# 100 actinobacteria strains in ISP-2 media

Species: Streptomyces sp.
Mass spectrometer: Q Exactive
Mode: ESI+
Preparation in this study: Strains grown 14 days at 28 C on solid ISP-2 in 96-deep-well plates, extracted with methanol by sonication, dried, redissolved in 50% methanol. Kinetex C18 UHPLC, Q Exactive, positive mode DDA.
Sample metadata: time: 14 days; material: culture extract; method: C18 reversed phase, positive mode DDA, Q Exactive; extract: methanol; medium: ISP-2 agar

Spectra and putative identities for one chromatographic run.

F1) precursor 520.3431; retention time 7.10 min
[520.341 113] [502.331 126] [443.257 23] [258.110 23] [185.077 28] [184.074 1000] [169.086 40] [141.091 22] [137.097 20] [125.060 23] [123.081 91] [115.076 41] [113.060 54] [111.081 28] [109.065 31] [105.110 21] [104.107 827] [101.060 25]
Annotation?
Lipid LPC 18:2 (C26H50NO7P, [M+H]+), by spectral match. (lysophosphatidylcholine).
Assigned peaks: 104.107 C5H14NO+ | 184.074 C5H15NO4P+ | 258.110 C8H21NO6P+ | 443.257 C23H40O6P+ | 502.331 C26H49NO6P+ | 520.341 C26H51NO7P+ (precursor)

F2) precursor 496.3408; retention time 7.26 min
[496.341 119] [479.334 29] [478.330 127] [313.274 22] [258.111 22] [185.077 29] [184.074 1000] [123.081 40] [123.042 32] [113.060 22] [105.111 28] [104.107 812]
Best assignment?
Lipid: LPC 16:0 (C24H50NO7P, [M+H]+).
Assigned peaks: 104.107 C5H14NO+ | 184.074 C5H15NO4P+ | 478.330 C24H49NO6P+ | 496.341 C24H51NO7P+ (precursor)

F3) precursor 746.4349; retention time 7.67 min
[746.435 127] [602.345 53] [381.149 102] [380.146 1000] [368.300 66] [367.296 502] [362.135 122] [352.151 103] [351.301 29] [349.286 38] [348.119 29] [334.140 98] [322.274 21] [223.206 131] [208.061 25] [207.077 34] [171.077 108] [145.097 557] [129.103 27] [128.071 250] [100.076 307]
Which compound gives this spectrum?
Likely formula C38H59N5O10 ([M+H]+, ion C38H60N5O10+). Likely class: Peptidomimetics. (p = 0.93).
Possible structures for C38H59N5O10 [M+H]+ (probability): CCCCCCCCCCCC(OC(=O)C(CCCCN(O)C=O)NC(=O)C1COC(c2ccccc2O)=N1)C(C)C(=O)NC1CCCCN(O)C1=O (in silico), p=0.22 | not listed, p=0.78
Assigned peaks: 100.076 C5H10NO+ | 128.071 C6H10NO2+ | 145.097 C6H13N2O2+ | 171.077 C7H11N2O3+ | 223.206 C15H27O+ | 334.140 C16H20N3O5+ | 352.151 C16H22N3O6+ | 362.135 C17H20N3O6+ | 367.296 C21H39N2O3+ | 380.146 C17H22N3O7+ | 746.435 C38H60N5O10+ (precursor)

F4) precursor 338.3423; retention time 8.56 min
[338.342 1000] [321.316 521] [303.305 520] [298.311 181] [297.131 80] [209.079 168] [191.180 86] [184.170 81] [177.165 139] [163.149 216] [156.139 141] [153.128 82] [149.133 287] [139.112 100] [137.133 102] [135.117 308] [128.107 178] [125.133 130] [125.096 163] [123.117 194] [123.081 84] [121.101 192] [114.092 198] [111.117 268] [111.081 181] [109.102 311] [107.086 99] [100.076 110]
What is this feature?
Ion formula C22H44NO+; adduct and structure open. (p = 0.99).
Assigned peaks: 100.076 C5H10NO+ | 107.086 C8H11+ | 109.102 C8H13+ | 111.081 C7H11O+ | 111.117 C8H15+ | 114.092 C6H12NO+ | 121.101 C9H13+ | 123.117 C9H15+ | 125.096 C8H13O+ | 125.133 C9H17+ | 128.107 C7H14NO+ | 135.117 C10H15+ | 137.133 C10H17+ | 139.112 C9H15O+ | 149.133 C11H17+ | 153.128 C10H17O+ | 156.139 C9H18NO+ | 163.149 C12H19+ | 177.165 C13H21+ | 184.170 C11H22NO+ | 298.311 C19H40NO+ | 303.305 C22H39+ | 321.316 C22H41O+ | 338.342 C22H44NO+ (precursor)

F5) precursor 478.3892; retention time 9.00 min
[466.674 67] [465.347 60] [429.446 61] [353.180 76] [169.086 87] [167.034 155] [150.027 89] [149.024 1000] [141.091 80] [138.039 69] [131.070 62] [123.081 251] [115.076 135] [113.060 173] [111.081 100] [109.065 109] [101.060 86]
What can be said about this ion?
Ion formula C29H52NO4+; adduct and structure open. (p = 0.98).
Assigned peaks: 101.060 C5H9O2+ | 109.065 C7H9O+ | 111.081 C7H11O+ | 113.060 C6H9O2+ | 115.076 C6H11O2+ | 131.070 C6H11O3+ | 141.091 C8H13O2+ | 149.024 C8H5O3+ | 167.034 C8H7O4+ | 169.086 C9H13O3+
